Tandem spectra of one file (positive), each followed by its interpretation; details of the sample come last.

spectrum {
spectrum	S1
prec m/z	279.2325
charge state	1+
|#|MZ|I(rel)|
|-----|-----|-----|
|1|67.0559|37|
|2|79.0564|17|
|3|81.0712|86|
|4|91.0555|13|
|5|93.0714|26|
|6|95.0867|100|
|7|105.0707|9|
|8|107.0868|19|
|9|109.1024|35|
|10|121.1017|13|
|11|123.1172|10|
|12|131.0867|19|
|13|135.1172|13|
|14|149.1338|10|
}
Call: Composition C18H31O2+; not identified further. Class: Fatty Acyls. Estimated probability 1.00. RT = 6.5 min

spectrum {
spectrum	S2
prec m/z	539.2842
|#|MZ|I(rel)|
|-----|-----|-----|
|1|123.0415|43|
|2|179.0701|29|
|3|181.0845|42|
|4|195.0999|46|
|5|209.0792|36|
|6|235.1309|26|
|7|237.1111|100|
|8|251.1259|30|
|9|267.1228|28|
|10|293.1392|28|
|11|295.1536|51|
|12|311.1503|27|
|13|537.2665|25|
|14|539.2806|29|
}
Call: No confident match or formula. RT = 9.8 min

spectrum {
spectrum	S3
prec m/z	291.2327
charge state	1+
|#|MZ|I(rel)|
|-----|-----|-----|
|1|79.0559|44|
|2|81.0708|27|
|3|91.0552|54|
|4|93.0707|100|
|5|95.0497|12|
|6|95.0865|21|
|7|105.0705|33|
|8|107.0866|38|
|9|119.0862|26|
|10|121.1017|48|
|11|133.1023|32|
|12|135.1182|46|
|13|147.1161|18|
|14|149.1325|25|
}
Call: Fragment formulas: 121.1017 C9H13+, 93.0707 C7H9+, 91.0552 C7H7+. Composition C19H31O2+; not identified further. Class: Fatty Acyls. Estimated probability 1.00. RT = 7.0 min

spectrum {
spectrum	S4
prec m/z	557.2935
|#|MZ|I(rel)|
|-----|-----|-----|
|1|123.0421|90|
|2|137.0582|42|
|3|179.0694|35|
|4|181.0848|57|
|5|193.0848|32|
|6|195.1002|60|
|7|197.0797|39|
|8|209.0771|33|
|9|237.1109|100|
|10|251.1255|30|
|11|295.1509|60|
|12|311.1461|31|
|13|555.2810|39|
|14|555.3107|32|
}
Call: No confident match or formula. RT = 10.2 min

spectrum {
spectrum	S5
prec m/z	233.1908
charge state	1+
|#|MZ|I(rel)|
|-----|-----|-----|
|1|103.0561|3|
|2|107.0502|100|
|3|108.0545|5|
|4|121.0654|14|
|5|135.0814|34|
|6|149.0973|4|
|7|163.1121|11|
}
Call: Composition C16H25O+; not identified further. Estimated probability 1.00. RT = 6.7 min

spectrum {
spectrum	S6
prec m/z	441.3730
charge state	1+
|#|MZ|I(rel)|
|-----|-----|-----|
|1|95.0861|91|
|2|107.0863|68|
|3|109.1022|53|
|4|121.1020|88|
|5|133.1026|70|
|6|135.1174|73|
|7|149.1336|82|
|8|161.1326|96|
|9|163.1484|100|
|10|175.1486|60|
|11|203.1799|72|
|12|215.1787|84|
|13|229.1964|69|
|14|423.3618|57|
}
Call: Composition C30H49O2+; not identified further. Class: Prenol lipids. Estimated probability 1.00. RT = 7.2 min

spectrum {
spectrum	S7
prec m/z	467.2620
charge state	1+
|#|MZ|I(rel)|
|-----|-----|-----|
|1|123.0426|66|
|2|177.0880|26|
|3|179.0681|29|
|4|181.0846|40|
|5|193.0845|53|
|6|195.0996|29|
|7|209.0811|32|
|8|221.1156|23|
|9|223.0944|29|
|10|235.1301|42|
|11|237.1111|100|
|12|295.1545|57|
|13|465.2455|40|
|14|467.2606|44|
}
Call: Formula only (level 4): C21H34N6O6, [M+H]+. RT = 10.3 min

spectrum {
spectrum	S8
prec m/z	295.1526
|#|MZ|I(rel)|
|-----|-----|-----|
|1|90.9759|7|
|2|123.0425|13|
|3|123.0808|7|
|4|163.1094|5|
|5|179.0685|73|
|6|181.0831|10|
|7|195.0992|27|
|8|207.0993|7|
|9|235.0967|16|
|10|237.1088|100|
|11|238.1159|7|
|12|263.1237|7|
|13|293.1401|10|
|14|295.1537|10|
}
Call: Unknown. RT = 8.9 min

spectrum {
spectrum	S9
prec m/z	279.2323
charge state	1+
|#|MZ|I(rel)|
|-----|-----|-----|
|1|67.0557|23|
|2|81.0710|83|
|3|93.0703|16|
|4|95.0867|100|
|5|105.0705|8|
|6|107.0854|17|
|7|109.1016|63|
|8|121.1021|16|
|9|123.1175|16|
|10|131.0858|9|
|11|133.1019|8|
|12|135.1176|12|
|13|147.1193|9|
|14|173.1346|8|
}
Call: Composition C18H31O2+; not identified further. Class: Fatty Acyls. Estimated probability 1.00. RT = 7.6 min

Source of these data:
Organism: Ceratotherium simum simum
Mass spectrometer: maXis
Study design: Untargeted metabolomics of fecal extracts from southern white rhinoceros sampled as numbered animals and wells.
Sample metadata: method: C18 RP-UHPLC, positive mode, Bruker maXis Impact; extract: methanol; material: feces
Study: SD Zoo - TheWilds - Maxis
